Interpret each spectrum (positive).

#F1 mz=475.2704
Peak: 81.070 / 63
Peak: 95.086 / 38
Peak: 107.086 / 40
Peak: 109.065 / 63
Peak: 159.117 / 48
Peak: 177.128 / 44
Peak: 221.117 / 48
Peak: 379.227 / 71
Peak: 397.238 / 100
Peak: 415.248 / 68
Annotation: The ion is C27H39O7+. Estimated probability 0.95. Retention time: 5.6 min.
Fragment ions: 81.070 C6H9+; 95.086 C7H11+; 107.086 C8H11+; 109.065 C7H9O+; 159.117 C12H15+; 177.128 C12H17O+; 221.117 C13H17O3+; 379.227 C25H31O3+; 397.238 C25H33O4+; 415.248 C25H35O5+

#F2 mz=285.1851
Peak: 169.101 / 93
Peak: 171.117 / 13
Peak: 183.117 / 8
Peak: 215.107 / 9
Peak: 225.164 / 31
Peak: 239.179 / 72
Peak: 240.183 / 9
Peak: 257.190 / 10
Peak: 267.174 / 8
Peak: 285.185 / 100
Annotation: The ion is C19H25O2+. Estimated probability 1.00. Retention time: 6.1 min.
Fragment ions: 169.101 C13H13+; 171.117 C13H15+; 183.117 C14H15+; 215.107 C14H15O2+; 225.164 C17H21+; 239.179 C18H23+; 257.190 C18H25O+; 267.174 C19H23O+; 285.185 C19H25O2+ (precursor)

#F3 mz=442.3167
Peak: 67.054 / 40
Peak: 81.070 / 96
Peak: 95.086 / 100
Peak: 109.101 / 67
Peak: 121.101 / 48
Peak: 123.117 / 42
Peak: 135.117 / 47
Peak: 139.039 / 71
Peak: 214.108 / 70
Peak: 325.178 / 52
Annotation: The ion is C24H44NO6+. Estimated probability 0.99. Retention time: 6.4 min.
Fragment ions: 67.054 C5H7+; 81.070 C6H9+; 95.086 C7H11+; 109.101 C8H13+; 121.101 C9H13+; 123.117 C9H15+; 135.117 C10H15+; 139.039 C7H7O3+; 214.108 C10H16NO4+

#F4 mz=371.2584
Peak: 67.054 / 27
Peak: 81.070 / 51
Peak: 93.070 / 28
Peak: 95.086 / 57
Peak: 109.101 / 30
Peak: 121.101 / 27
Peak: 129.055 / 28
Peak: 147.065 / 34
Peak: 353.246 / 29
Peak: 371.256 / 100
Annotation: The ion is C24H35O3+. Estimated probability 0.99. Retention time: 6.5 min.
Fragment ions: 67.054 C5H7+; 81.070 C6H9+; 93.070 C7H9+; 95.086 C7H11+; 109.101 C8H13+; 121.101 C9H13+; 129.055 C6H9O3+; 371.256 C24H35O3+ (precursor)

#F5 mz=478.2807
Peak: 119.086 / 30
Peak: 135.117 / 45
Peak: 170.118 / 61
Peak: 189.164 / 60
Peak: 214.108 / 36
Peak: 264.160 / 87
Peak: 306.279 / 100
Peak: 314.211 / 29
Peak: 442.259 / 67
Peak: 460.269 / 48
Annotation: Ion C26H40NO7+, likely [M+H]+ of C26H39NO7; structure open. Estimated probability 0.88. Retention time: 5.9 min.
Fragment ions: 119.086 C9H11+; 135.117 C10H15+; 170.118 C9H16NO2+; 189.164 C14H21+; 214.108 C10H16NO4+; 264.160 C15H22NO3+; 306.279 C20H36NO+; 314.211 C20H28NO2+; 442.259 C26H36NO5+; 460.269 C26H38NO6+

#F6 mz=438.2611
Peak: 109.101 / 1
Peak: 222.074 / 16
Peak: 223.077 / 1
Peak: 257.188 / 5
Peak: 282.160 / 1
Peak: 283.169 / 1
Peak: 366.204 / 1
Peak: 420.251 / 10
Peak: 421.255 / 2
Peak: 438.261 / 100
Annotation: Ion C25H37NNaO4+, likely [M+Na]+ of C25H37NO4; structure open. Estimated probability 0.98. Retention time: 6.1 min.
Structure candidates for C25H37NO4 [M+Na]+, most likely first: CC=C(C)C1C=CC2CC(C)CC(C)C2C1C(O)=C1C(=O)NC(CC(C)(C)O)C1=O (34%); CC1CC(C)C2C(C=CC(C3(C)OC3C)C2C(=O)C2=C(O)C(C(C)C)N(C)C2=O)C1 (12%); other (54%)
Fragment ions: 109.101 C8H13+; 222.074 C9H13NNaO4+; 257.188 C16H26NaO+; 283.169 C19H23O2+; 366.204 C21H29NNaO3+; 420.251 C25H35NNaO3+; 438.261 C25H37NNaO4+ (precursor)

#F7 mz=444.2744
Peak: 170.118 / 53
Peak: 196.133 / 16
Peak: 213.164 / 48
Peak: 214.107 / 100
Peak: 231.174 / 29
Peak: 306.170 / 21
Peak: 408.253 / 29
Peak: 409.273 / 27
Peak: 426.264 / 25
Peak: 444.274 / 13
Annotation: The ion is C26H38NO5+. Estimated probability 1.00. Retention time: 6.0 min.
Fragment ions: 170.118 C9H16NO2+; 196.133 C11H18NO2+; 213.164 C16H21+; 214.107 C10H16NO4+; 231.174 C16H23O+; 306.170 C17H24NO4+; 408.253 C26H34NO3+; 426.264 C26H36NO4+; 444.274 C26H38NO5+ (precursor)

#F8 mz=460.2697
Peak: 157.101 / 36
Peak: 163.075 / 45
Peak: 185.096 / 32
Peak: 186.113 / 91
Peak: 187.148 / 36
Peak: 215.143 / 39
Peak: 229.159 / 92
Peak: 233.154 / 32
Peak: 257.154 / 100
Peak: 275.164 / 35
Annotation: The ion is C26H38NO6+. Estimated probability 0.99. Retention time: 5.4 min.
Fragment ions: 157.101 C12H13+; 163.075 C10H11O2+; 185.096 C13H13O+; 186.113 C9H16NO3+; 187.148 C14H19+; 215.143 C15H19O+; 229.159 C16H21O+; 233.154 C15H21O2+; 257.154 C17H21O2+; 275.164 C17H23O3+

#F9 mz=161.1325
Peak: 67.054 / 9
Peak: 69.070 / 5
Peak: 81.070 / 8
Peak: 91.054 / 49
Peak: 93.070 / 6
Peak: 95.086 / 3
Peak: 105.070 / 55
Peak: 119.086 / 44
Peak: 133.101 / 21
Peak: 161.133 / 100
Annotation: The ion is C12H17+. Estimated probability 0.99. Retention time: 6.1 min.
Fragment ions: 67.054 C5H7+; 69.070 C5H9+; 81.070 C6H9+; 91.054 C7H7+; 93.070 C7H9+; 95.086 C7H11+; 105.070 C8H9+; 119.086 C9H11+; 133.101 C10H13+; 161.133 C12H17+ (precursor)

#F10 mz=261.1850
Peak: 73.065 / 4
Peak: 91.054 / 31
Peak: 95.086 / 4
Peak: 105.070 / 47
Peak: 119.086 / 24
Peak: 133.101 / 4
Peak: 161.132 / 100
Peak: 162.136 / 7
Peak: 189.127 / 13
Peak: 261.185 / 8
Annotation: The ion is C17H25O2+. Estimated probability 1.00. Retention time: 6.1 min.
Fragment ions: 91.054 C7H7+; 95.086 C7H11+; 105.070 C8H9+; 119.086 C9H11+; 161.132 C12H17+; 189.127 C13H17O+; 261.185 C17H25O2+ (precursor)

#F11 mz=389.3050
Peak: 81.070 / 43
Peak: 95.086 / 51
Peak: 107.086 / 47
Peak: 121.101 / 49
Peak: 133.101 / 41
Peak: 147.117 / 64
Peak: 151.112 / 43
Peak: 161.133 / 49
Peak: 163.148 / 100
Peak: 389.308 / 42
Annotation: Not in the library, but it fragments like 9-acetyl-17-hydroxy-10,14-dimethyl-20-oxahexacyclo[11.9.0.0<2,10>.0<4,9>.0<14, 19>.0<19,21>]docosane (CC(=O)C12CCCCC1CC1C3CC4OC45CC(O)CCC5(C)C3CCC12C) offset by +2.0157 = +H2. 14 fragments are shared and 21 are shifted. Likely C25H40O3, observed as [M+H]+. Likely change: two more hydrogens (a reduced form). The formula is firmer than the structure. Retention time: 5.8 min.
Fragment ions: 81.070 C6H9+; 95.086 C7H11+; 107.086 C8H11+; 121.101 C9H13+; 133.101 C10H13+; 147.117 C11H15+; 151.112 C10H15O+; 161.133 C12H17+; 163.148 C12H19+; 389.308 C25H41O3+ (precursor)

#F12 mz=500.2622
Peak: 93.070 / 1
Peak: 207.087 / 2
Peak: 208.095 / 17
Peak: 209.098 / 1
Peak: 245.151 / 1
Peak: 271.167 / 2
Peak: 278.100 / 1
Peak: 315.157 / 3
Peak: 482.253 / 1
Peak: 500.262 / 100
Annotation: Ion C26H39NNaO7+, likely [M+Na]+ of C26H39NO7; structure open. Estimated probability 0.96. Retention time: 5.5 min.
Fragment ions: 93.070 C7H9+; 207.087 C8H15O6+; 208.095 C9H15NNaO3+; 245.151 C14H22NaO2+; 271.167 C16H24NaO2+; 278.100 C12H17NNaO5+; 315.157 C17H24NaO4+; 482.253 C26H37NNaO6+; 500.262 C26H39NNaO7+ (precursor)

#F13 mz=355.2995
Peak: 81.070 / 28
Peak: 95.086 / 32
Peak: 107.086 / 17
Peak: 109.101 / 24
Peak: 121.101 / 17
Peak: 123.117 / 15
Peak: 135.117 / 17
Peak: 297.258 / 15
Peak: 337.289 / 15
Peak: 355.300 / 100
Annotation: The ion is C25H39O+. Estimated probability 1.00. Retention time: 5.5 min.
Fragment ions: 81.070 C6H9+; 95.086 C7H11+; 107.086 C8H11+; 109.101 C8H13+; 121.101 C9H13+; 123.117 C9H15+; 135.117 C10H15+; 297.258 C22H33+; 337.289 C25H37+; 355.300 C25H39O+ (precursor)

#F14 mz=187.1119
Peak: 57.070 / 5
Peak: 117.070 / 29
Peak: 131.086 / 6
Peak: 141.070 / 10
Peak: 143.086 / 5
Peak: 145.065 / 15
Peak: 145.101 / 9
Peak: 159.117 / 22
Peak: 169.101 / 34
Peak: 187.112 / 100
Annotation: The ion is C13H15O+. Estimated probability 0.99. Retention time: 5.6 min.
Fragment ions: 57.070 C4H9+; 117.070 C9H9+; 131.086 C10H11+; 141.070 C11H9+; 143.086 C11H11+; 145.065 C10H9O+; 145.101 C11H13+; 159.117 C12H15+; 169.101 C13H13+; 187.112 C13H15O+ (precursor)

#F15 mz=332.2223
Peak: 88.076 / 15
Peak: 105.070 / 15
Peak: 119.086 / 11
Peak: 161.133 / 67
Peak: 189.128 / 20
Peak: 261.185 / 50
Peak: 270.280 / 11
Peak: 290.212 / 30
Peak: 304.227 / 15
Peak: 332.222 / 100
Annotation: The ion is C20H30NO3+. Estimated probability 0.98. Retention time: 5.5 min.
Fragment ions: 88.076 C4H10NO+; 105.070 C8H9+; 119.086 C9H11+; 161.133 C12H17+; 189.128 C13H17O+; 261.185 C17H25O2+; 290.212 C18H28NO2+; 304.227 C19H30NO2+; 332.222 C20H30NO3+ (precursor)

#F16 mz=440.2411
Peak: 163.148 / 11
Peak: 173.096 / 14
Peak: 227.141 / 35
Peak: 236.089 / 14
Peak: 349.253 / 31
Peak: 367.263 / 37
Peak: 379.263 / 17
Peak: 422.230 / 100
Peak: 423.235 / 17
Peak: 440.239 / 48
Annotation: Ion C24H35NNaO5+, likely [M+Na]+ of C24H35NO5; structure open. Estimated probability 0.96. Retention time: 6.5 min.
Fragment ions: 163.148 C12H19+; 173.096 C12H13O+; 227.141 C14H20NaO+; 236.089 C10H15NNaO4+; 422.230 C24H33NNaO4+; 440.239 C24H35NNaO5+ (precursor)

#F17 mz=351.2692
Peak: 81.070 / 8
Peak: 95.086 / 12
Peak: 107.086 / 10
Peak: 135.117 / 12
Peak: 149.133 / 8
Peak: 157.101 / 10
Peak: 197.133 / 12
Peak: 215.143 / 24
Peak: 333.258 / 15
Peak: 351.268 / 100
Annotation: Tentative composition C25H35O+. Estimated probability 0.80. Retention time: 6.4 min.
Fragment ions: 81.070 C6H9+; 95.086 C7H11+; 107.086 C8H11+; 135.117 C10H15+; 149.133 C11H17+; 157.101 C12H13+; 197.133 C15H17+; 215.143 C15H19O+; 333.258 C25H33+; 351.268 C25H35O+ (precursor)

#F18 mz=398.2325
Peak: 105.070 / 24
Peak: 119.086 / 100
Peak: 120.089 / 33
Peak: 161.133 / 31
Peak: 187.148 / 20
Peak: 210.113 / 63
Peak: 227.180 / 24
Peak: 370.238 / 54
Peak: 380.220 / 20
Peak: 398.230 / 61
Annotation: Unassigned. Retention time: 5.7 min.

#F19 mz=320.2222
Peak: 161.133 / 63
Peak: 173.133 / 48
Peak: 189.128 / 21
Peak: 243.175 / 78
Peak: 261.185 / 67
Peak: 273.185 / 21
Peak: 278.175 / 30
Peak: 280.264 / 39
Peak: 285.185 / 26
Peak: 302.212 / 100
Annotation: The ion is C19H30NO3+. Estimated probability 0.99. Retention time: 5.7 min.
Fragment ions: 161.133 C12H17+; 173.133 C13H17+; 189.128 C13H17O+; 243.175 C17H23O+; 261.185 C17H25O2+; 273.185 C18H25O2+; 278.175 C16H24NO3+; 285.185 C19H25O2+; 302.212 C19H28NO2+

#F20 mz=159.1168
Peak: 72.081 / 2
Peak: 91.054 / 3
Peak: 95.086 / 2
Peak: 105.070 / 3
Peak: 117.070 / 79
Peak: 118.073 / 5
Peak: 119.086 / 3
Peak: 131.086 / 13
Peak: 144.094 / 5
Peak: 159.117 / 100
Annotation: The ion is C12H15+. Estimated probability 1.00. Retention time: 5.6 min.
Fragment ions: 117.070 C9H9+; 131.086 C10H11+; 159.117 C12H15+ (precursor)

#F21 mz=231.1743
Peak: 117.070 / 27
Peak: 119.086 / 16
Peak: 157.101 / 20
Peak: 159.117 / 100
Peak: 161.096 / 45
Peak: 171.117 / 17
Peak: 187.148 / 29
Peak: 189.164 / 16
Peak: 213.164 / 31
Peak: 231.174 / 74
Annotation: The ion is C16H23O+. Estimated probability 0.99. Retention time: 5.6 min.
Fragment ions: 117.070 C9H9+; 119.086 C9H11+; 157.101 C12H13+; 159.117 C12H15+; 161.096 C11H13O+; 171.117 C13H15+; 187.148 C14H19+; 189.164 C14H21+; 213.164 C16H21+; 231.174 C16H23O+ (precursor)

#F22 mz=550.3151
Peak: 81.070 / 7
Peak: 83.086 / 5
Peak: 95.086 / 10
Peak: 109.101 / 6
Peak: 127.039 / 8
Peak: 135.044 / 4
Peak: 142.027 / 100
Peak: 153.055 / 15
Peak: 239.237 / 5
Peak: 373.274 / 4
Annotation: Ion C26H49NO9P+, likely [M+H]+ of C26H48NO9P; structure open. Estimated probability 0.96. Retention time: 5.7 min.
Structure candidates for C26H48NO9P [M+H]+, most likely first: CC1CCCCCCCCCCCCCC(O)C(O)C2OC2C(OP(=O)(O)OCCN)CC=CC(=O)O1 (in silico) (15%); other (85%)
Fragment ions: 81.070 C6H9+; 83.086 C6H11+; 95.086 C7H11+; 109.101 C8H13+; 127.039 C6H7O3+; 142.027 C2H9NO4P+; 153.055 C8H9O3+; 239.237 C16H31O+

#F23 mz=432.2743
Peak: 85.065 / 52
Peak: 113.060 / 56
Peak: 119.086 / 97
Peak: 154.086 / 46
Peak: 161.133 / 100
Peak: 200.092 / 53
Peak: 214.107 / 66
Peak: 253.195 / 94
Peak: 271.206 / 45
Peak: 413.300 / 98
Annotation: The ion is C25H38NO5+. Estimated probability 0.99. Retention time: 6.1 min.
Fragment ions: 85.065 C5H9O+; 113.060 C6H9O2+; 119.086 C9H11+; 154.086 C8H12NO2+; 161.133 C12H17+; 200.092 C9H14NO4+; 214.107 C10H16NO4+; 253.195 C19H25+; 271.206 C19H27O+

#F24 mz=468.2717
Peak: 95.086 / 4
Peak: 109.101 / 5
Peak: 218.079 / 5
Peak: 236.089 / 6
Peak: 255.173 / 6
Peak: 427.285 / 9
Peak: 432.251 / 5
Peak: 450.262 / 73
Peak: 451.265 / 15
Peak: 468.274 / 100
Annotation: Ion C26H39NNaO5+, likely [M+Na]+ of C26H39NO5; structure open. Estimated probability 0.95. Retention time: 6.0 min.
Fragment ions: 95.086 C7H11+; 109.101 C8H13+; 218.079 C10H13NNaO3+; 236.089 C10H15NNaO4+; 255.173 C16H24NaO+; 450.262 C26H37NNaO4+; 468.274 C26H39NNaO5+ (precursor)

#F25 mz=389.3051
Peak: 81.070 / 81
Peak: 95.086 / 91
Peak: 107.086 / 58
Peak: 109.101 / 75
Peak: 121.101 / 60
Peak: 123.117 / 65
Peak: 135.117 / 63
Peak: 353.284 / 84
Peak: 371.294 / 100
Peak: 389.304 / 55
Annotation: The ion is C25H41O3+. Estimated probability 1.00. Retention time: 5.2 min.
Fragment ions: 81.070 C6H9+; 95.086 C7H11+; 107.086 C8H11+; 109.101 C8H13+; 121.101 C9H13+; 123.117 C9H15+; 135.117 C10H15+; 353.284 C25H37O+; 371.294 C25H39O2+; 389.304 C25H41O3+ (precursor)

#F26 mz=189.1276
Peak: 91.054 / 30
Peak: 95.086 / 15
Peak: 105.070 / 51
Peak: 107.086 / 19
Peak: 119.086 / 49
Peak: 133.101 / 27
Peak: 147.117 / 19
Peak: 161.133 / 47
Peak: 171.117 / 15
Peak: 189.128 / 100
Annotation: The ion is C13H17O+. Estimated probability 1.00. Retention time: 6.1 min.
Fragment ions: 91.054 C7H7+; 95.086 C7H11+; 105.070 C8H9+; 107.086 C8H11+; 119.086 C9H11+; 133.101 C10H13+; 147.117 C11H15+; 161.133 C12H17+; 171.117 C13H15+; 189.128 C13H17O+ (precursor)

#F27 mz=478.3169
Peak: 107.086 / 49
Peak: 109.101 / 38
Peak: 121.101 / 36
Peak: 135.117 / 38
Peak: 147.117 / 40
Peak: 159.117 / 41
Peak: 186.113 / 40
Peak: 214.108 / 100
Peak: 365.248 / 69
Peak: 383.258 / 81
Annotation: The ion is C27H44NO6+. Estimated probability 1.00. Retention time: 5.4 min.
Fragment ions: 107.086 C8H11+; 109.101 C8H13+; 121.101 C9H13+; 135.117 C10H15+; 147.117 C11H15+; 159.117 C12H15+; 186.113 C9H16NO3+; 214.108 C10H16NO4+; 365.248 C25H33O2+; 383.258 C25H35O3+

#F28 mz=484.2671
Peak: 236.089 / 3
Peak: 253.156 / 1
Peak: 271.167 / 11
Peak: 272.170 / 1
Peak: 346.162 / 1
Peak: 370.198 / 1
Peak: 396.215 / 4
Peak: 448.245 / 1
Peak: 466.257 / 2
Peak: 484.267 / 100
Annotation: Ion C26H39NNaO6+, likely [M+Na]+ of C26H39NO6; structure open. Estimated probability 0.92. Retention time: 6.1 min.
Fragment ions: 236.089 C10H15NNaO4+; 253.156 C16H22NaO+; 271.167 C16H24NaO2+; 346.162 C17H25NNaO5+; 370.198 C20H29NNaO4+; 396.215 C22H31NNaO4+; 466.257 C26H37NNaO5+; 484.267 C26H39NNaO6+ (precursor)

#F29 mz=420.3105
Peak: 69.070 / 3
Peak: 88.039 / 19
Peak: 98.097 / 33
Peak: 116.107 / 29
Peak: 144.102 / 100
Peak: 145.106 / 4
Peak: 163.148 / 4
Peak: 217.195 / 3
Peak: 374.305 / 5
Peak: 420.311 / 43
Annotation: The ion is C25H42NO4+. Estimated probability 0.96. Retention time: 5.4 min.
Fragment ions: 88.039 C3H6NO2+; 98.097 C6H12N+; 116.107 C6H14NO+; 144.102 C7H14NO2+; 163.148 C12H19+; 374.305 C24H40NO2+; 420.311 C25H42NO4+ (precursor)

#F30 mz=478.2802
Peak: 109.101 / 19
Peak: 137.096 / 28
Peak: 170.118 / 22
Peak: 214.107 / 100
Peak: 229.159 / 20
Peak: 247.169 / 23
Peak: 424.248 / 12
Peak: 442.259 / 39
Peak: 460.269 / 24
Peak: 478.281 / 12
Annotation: The ion is C26H40NO7+. Estimated probability 0.99. Retention time: 5.3 min.
Fragment ions: 109.101 C8H13+; 137.096 C9H13O+; 170.118 C9H16NO2+; 214.107 C10H16NO4+; 229.159 C16H21O+; 247.169 C16H23O2+; 424.248 C26H34NO4+; 442.259 C26H36NO5+; 460.269 C26H38NO6+; 478.281 C26H40NO7+ (precursor)

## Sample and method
Sample origin: Alternaria
Acquired on: Q Exactive
Material: fungal culture extract
Time: 3 weeks
Method: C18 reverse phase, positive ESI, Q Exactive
Extract: ethyl acetate
Data set: Chemical and Genetic Fungal Diversity
Accession: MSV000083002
